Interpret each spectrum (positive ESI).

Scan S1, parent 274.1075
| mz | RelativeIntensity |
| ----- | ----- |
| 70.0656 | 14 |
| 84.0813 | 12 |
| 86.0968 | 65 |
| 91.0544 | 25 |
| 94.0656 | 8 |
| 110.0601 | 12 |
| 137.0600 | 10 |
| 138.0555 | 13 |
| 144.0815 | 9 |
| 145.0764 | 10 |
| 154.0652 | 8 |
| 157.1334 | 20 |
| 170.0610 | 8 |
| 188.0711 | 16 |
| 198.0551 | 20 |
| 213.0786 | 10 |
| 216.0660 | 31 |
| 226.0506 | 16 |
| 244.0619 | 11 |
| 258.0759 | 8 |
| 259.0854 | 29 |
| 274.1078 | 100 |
Level 4: C15H15NO4 | [M+H]+. Retention 2.7 min. CE 40.
Assigned peaks: 274.1078 C15H16NO4+ (precursor); 259.0854 C14H13NO4+•; 258.0759 C14H12NO4+; 244.0619 C13H10NO4+; 226.0506 C13H8NO3+; 216.0660 C12H10NO3+; 213.0786 C13H11NO2+•; 198.0551 C12H8NO2+; 188.0711 C11H10NO2+; 170.0610 C11H8NO+; 154.0652 C11H8N+; 144.0815 C10H10N+; 138.0555 C7H8NO2+; 137.0600 C8H9O2+; 110.0601 C6H8NO+; 94.0656 C6H8N+; 91.0544 C7H7+; 84.0813 C5H10N+; 70.0656 C4H8N+

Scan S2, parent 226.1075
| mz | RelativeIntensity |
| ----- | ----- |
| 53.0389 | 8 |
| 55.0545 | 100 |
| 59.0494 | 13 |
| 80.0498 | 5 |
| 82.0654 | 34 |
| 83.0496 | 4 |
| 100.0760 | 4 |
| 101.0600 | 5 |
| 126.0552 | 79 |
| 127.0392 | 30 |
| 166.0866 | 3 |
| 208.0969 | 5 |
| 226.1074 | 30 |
Composition C11H16NO4+; not identified further. (p = 0.99). Retention 2.7 min. CE 40.
Assigned peaks: 226.1074 C11H16NO4+ (precursor); 208.0969 C11H14NO3+; 127.0392 C6H7O3+; 126.0552 C6H8NO2+; 101.0600 C5H9O2+; 82.0654 C5H8N+; 80.0498 C5H6N+; 59.0494 C3H7O+; 55.0545 C4H7+; 53.0389 C4H5+

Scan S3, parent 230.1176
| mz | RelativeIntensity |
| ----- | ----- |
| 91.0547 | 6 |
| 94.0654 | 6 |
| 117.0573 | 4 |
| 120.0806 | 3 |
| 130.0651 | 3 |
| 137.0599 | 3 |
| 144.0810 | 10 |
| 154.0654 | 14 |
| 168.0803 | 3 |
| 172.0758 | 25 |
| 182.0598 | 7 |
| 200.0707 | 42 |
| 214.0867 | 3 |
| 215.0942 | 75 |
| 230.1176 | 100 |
Composition C14H16NO2+; not identified further. (p = 1.00). Retention 2.8 min. CE 40.
Assigned peaks: 230.1176 C14H16NO2+ (precursor); 215.0942 C13H13NO2+•; 200.0707 C12H10NO2+; 182.0598 C12H8NO+; 172.0758 C11H10NO+; 154.0654 C11H8N+; 144.0810 C10H10N+; 130.0651 C9H8N+; 94.0654 C6H8N+; 91.0547 C7H7+

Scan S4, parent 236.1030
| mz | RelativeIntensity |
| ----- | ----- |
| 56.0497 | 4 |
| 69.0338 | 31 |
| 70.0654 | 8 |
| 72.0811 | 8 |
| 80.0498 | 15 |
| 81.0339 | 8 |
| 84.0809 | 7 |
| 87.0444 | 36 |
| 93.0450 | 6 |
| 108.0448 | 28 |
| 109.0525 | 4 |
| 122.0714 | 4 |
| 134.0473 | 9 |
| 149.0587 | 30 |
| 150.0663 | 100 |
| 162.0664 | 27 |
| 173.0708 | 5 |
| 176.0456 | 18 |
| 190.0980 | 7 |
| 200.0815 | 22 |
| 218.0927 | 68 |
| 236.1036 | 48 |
Likely formula C11H13N3O3 ([M+H]+, ion C11H14N3O3+). Likely class: Carboxylic acids and derivatives. (p = 0.91). Retention 2.8 min. CE 40.
Ranked candidates for C11H13N3O3 [M+H]+: O=C(O)CCCNc1nc2ccc(O)cc2[nH]1 (in silico) 18%; something else 82%
Assigned peaks: 236.1036 C11H14N3O3+ (precursor); 218.0927 C11H12N3O2+; 200.0815 C11H10N3O+; 190.0980 C10H12N3O+; 176.0456 C8H6N3O2+; 173.0708 C10H9N2O+; 162.0664 C8H8N3O+; 150.0663 C7H8N3O+; 149.0587 C7H7N3O+•; 122.0714 C6H8N3+; 108.0448 C6H6NO+; 93.0450 C5H5N2+; 87.0444 C4H7O2+; 84.0809 C5H10N+; 81.0339 C5H5O+; 80.0498 C5H6N+; 72.0811 C4H10N+; 70.0654 C4H8N+; 69.0338 C4H5O+; 56.0497 C3H6N+

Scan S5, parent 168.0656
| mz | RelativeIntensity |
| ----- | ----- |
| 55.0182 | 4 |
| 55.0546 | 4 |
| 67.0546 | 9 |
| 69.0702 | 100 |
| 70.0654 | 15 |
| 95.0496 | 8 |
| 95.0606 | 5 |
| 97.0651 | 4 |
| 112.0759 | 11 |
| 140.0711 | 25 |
Composition C8H10NO3+; not identified further. (p = 0.99). Retention 2.8 min. CE 40.
Assigned peaks: 140.0711 C7H10NO2+; 112.0759 C6H10NO+; 97.0651 C6H9O+; 95.0496 C6H7O+; 70.0654 C4H8N+; 69.0702 C5H9+; 67.0546 C5H7+; 55.0546 C4H7+; 55.0182 C3H3O+

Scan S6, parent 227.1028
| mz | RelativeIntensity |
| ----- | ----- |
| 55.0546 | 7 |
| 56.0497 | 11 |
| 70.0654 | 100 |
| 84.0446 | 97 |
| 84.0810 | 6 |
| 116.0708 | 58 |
PyroGlu-Pro, C10H14N2O4, [M+H]+, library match (level 2). SMILES C1(C(=O)O)CCCN1C(=O)C1CCC(=O)N1. Retention 2.8 min. CE 40.
Assigned peaks: 116.0708 C5H10NO2+; 84.0810 C5H10N+; 84.0446 C4H6NO+; 70.0654 C4H8N+ pyrrolinium (proline/pyrrolidine immonium); 56.0497 C3H6N+

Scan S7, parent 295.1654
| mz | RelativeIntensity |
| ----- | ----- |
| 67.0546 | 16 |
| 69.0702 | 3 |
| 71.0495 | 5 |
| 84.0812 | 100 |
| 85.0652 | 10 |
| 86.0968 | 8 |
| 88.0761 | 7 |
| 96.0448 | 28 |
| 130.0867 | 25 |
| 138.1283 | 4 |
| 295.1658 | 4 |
Composition C15H23N2O4+; not identified further. Likely class: Carboxylic acids and derivatives. (p = 0.92). Retention 2.9 min. CE 40.
Assigned peaks: 295.1658 C15H23N2O4+ (precursor); 130.0867 C6H12NO2+; 96.0448 C5H6NO+; 88.0761 C4H10NO+; 86.0968 C5H12N+; 85.0652 C5H9O+; 84.0812 C5H10N+; 71.0495 C4H7O+; 67.0546 C5H7+

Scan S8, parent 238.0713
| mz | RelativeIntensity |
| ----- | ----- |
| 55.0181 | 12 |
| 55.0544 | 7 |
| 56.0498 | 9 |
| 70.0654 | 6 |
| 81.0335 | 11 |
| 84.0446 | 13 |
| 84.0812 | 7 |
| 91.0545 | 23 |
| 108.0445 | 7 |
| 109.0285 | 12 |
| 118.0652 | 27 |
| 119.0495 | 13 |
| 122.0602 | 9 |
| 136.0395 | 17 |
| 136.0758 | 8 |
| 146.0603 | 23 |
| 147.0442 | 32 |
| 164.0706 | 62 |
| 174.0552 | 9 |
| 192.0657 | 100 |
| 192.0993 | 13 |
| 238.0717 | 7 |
Likely formula C11H11NO5 ([M+H]+, ion C11H12NO5+). (p = 0.82). Retention 2.9 min. CE 40.
Ranked candidates for C11H11NO5 [M+H]+: O=C(O)C1CCC(=O)N1c1ccc(O)c(O)c1 (in silico) 19%; something else 81%
Assigned peaks: 238.0717 C11H12NO5+ (precursor); 192.0657 C10H10NO3+; 174.0552 C10H8NO2+; 164.0706 C9H10NO2+; 147.0442 C9H7O2+; 146.0603 C9H8NO+; 136.0758 C8H10NO+; 136.0395 C7H6NO2+; 122.0602 C7H8NO+; 119.0495 C8H7O+; 118.0652 C8H8N+; 109.0285 C6H5O2+; 108.0445 C6H6NO+; 91.0545 C7H7+; 84.0446 C4H6NO+; 81.0335 C5H5O+; 70.0654 C4H8N+; 56.0498 C3H6N+; 55.0544 C4H7+; 55.0181 C3H3O+

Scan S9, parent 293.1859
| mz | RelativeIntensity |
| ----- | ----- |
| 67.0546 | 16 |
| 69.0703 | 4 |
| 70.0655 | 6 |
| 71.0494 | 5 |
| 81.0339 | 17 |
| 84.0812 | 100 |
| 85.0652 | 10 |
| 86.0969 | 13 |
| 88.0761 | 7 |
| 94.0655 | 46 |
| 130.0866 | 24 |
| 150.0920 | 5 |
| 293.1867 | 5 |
Composition C16H25N2O3+; not identified further. Likely class: Carboxylic acids and derivatives. (p = 0.99). Retention 3.0 min. CE 40.
Assigned peaks: 293.1867 C16H25N2O3+ (precursor); 150.0920 C9H12NO+; 130.0866 C6H12NO2+; 94.0655 C6H8N+; 88.0761 C4H10NO+; 86.0969 C5H12N+; 85.0652 C5H9O+; 84.0812 C5H10N+; 81.0339 C5H5O+; 71.0494 C4H7O+; 70.0655 C4H8N+; 67.0546 C5H7+

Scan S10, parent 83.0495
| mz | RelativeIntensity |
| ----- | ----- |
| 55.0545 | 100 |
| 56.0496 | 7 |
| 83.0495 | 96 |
Composition C5H7O+; not identified further. (p = 1.00). Retention 3.0 min. CE 40.
Assigned peaks: 83.0495 C5H7O+ (precursor); 55.0545 C4H7+

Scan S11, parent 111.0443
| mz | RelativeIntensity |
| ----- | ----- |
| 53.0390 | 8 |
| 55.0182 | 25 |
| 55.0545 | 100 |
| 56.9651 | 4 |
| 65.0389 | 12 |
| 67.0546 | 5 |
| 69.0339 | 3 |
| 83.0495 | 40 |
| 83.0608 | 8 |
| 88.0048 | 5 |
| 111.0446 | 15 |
Composition C6H7O2+; not identified further. Possibly formed in the source. (p = 1.00). Retention 3.0 min. CE 40.
Assigned peaks: 111.0446 C6H7O2+ (precursor); 83.0495 C5H7O+; 67.0546 C5H7+; 65.0389 C5H5+; 55.0545 C4H7+; 55.0182 C3H3O+; 53.0390 C4H5+

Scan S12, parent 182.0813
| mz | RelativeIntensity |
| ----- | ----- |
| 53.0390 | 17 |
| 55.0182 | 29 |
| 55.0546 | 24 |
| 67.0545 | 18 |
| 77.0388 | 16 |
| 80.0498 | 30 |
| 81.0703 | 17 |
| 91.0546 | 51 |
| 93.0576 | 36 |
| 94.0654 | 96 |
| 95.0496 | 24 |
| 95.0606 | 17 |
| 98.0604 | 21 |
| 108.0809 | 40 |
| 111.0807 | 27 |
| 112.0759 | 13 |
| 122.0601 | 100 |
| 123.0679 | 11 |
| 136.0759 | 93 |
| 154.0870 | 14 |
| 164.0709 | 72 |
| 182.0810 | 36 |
Composition C9H12NO3+; not identified further. (p = 0.99). Retention 3.0 min. CE 40.
Assigned peaks: 182.0810 C9H12NO3+ (precursor); 164.0709 C9H10NO2+; 154.0870 C8H12NO2+; 136.0759 C8H10NO+; 123.0679 C7H9NO+•; 122.0601 C7H8NO+; 112.0759 C6H10NO+; 111.0807 C7H11O+; 108.0809 C7H10N+; 98.0604 C5H8NO+; 95.0496 C6H7O+; 94.0654 C6H8N+; 93.0576 C6H7N+•; 91.0546 C7H7+; 81.0703 C6H9+; 80.0498 C5H6N+; 77.0388 C6H5+; 67.0545 C5H7+; 55.0546 C4H7+; 55.0182 C3H3O+; 53.0390 C4H5+

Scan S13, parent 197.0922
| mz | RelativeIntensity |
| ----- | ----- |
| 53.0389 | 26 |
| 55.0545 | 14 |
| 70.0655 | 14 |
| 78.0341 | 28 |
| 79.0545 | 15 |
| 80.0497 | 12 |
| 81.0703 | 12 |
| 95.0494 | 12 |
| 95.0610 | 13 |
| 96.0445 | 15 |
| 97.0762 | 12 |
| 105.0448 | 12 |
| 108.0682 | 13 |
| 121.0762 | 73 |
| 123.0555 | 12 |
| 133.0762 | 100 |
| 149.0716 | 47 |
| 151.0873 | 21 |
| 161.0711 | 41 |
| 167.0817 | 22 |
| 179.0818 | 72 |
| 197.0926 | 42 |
Composition C9H13N2O3+; not identified further. (p = 0.98). Retention 3.1 min. CE 40.
Ranked candidates for C9H12N2O3 [M+H]+: 2-(hydroxymethyl)-5-pyrimidin-2-yloxolan-3-ol, OCC1OC(c2ncccn2)CC1O 10%; something else 90%
Assigned peaks: 197.0926 C9H13N2O3+ (precursor); 179.0818 C9H11N2O2+; 167.0817 C8H11N2O2+; 161.0711 C9H9N2O+; 151.0873 C8H11N2O+; 149.0716 C8H9N2O+; 133.0762 C8H9N2+; 123.0555 C6H7N2O+; 121.0762 C7H9N2+; 108.0682 C6H8N2+•; 105.0448 C6H5N2+; 97.0762 C5H9N2+; 96.0445 C5H6NO+; 95.0610 C5H7N2+; 95.0494 C6H7O+; 81.0703 C6H9+; 80.0497 C5H6N+; 79.0545 C6H7+; 78.0341 C5H4N+; 70.0655 C4H8N+; 55.0545 C4H7+; 53.0389 C4H5+

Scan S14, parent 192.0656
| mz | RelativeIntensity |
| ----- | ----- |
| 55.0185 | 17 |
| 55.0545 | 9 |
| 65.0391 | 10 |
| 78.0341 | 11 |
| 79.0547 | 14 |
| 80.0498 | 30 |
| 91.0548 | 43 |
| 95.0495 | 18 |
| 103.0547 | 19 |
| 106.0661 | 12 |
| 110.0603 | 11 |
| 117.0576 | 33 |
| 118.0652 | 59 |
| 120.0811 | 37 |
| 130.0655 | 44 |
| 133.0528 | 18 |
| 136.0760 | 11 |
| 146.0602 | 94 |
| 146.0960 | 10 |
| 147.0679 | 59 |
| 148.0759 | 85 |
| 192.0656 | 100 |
Likely formula C10H9NO3 ([M+H]+, ion C10H10NO3+). (p = 0.83). Retention 3.1 min. CE 40.
Assigned peaks: 192.0656 C10H10NO3+ (precursor); 148.0759 C9H10NO+; 147.0679 C9H9NO+•; 146.0602 C9H8NO+; 136.0760 C8H10NO+; 133.0528 C8H7NO+•; 130.0655 C9H8N+; 120.0811 C8H10N+; 118.0652 C8H8N+; 117.0576 C8H7N+•; 110.0603 C6H8NO+; 106.0661 C7H8N+; 103.0547 C8H7+; 95.0495 C6H7O+; 91.0548 C7H7+; 80.0498 C5H6N+; 79.0547 C6H7+; 78.0341 C5H4N+; 65.0391 C5H5+; 55.0545 C4H7+; 55.0185 C3H3O+

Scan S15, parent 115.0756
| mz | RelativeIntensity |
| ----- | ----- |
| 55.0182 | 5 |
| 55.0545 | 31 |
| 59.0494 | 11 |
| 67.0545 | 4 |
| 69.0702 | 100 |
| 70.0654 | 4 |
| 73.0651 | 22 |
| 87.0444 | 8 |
Likely formula C6H10O2 ([M+H]+, ion C6H11O2+). Likely class: Lactones. (p = 0.97). Retention 3.1 min. CE 40.
Assigned peaks: 87.0444 C4H7O2+; 73.0651 C4H9O+; 69.0702 C5H9+; 67.0545 C5H7+; 59.0494 C3H7O+; 55.0545 C4H7+; 55.0182 C3H3O+

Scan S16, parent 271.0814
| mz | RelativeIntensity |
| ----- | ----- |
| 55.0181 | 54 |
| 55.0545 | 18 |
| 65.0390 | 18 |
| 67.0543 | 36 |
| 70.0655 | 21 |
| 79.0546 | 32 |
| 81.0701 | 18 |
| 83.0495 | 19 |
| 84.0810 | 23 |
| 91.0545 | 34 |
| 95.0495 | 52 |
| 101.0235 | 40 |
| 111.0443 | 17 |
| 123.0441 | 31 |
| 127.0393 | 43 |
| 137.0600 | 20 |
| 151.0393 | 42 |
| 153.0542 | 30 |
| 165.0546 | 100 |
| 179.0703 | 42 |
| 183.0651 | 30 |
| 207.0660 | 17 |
C12H15O7+ fits the precursor and fragments; [M+H]+ of C12H14O7. Structure not assigned. Retention 3.2 min. CE 40.
Assigned peaks: 207.0660 C11H11O4+; 183.0651 C9H11O4+; 179.0703 C10H11O3+; 165.0546 C9H9O3+; 153.0542 C8H9O3+; 151.0393 C8H7O3+; 137.0600 C8H9O2+; 127.0393 C6H7O3+; 123.0441 C7H7O2+; 111.0443 C6H7O2+; 101.0235 C4H5O3+; 95.0495 C6H7O+; 91.0545 C7H7+; 83.0495 C5H7O+; 81.0701 C6H9+; 79.0546 C6H7+; 67.0543 C5H7+; 65.0390 C5H5+; 55.0545 C4H7+; 55.0181 C3H3O+

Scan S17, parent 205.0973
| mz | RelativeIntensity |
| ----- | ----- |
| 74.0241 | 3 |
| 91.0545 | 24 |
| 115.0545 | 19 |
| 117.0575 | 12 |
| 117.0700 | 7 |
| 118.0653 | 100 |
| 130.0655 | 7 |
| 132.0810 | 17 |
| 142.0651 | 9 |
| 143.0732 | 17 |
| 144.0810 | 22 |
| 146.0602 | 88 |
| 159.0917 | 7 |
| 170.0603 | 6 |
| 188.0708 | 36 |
Tryptophan, C11H12N2O2, [M+H]+, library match (level 2). SMILES NC(Cc1c[nH]c2ccccc12)C(=O)O Isomers are not excluded. Retention 3.2 min. CE 40.
Assigned peaks: 188.0708 C11H10NO2+; 170.0603 C11H8NO+; 159.0917 C10H11N2+ tryptophan immonium; 146.0602 C9H8NO+; 144.0810 C10H10N+; 143.0732 C10H9N+•; 142.0651 C10H8N+; 132.0810 C9H10N+; 130.0655 C9H8N+ indolylmethyl (quinolinium); 118.0653 C8H8N+; 117.0700 C9H9+; 117.0575 C8H7N+•; 115.0545 C9H7+; 91.0545 C7H7+

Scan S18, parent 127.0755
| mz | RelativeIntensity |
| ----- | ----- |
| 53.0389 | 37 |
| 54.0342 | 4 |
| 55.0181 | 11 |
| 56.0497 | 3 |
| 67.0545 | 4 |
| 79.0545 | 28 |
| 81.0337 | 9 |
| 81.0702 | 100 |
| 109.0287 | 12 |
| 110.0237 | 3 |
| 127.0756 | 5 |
Composition C7H11O2+; not identified further. (p = 0.99). Retention 3.3 min. CE 40.
Assigned peaks: 127.0756 C7H11O2+ (precursor); 81.0702 C6H9+; 81.0337 C5H5O+; 79.0545 C6H7+; 55.0181 C3H3O+; 53.0389 C4H5+

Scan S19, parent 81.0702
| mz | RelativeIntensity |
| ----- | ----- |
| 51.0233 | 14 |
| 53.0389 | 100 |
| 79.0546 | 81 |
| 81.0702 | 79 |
Composition C6H9+; not identified further. (p = 0.99). Retention 3.3 min. CE 40.
Assigned peaks: 81.0702 C6H9+ (precursor); 53.0389 C4H5+; 51.0233 C4H3+

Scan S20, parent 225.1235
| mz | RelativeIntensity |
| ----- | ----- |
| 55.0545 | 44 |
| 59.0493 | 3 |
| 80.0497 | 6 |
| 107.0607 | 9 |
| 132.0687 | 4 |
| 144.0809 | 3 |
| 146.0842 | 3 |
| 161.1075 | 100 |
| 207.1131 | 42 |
Likely formula C11H16N2O3 ([M+H]+, ion C11H17N2O3+). (p = 0.86). Retention 3.3 min. CE 40.
Assigned peaks: 207.1131 C11H15N2O2+; 161.1075 C10H13N2+; 107.0607 C6H7N2+; 80.0497 C5H6N+; 55.0545 C4H7+

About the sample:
Organism: Homo sapiens
Instrument: Thermo Fusion Tribrid Orbitrap
Extract: 80% methanol with 0.1% formic acid
Material: feces
Sample metadata: chromatography: Reversed phase; BEH C18 column (2.1 × 100 mm, 1.7 µm particle size; ); treatment: defined diet
Project: Global profiling for human feces
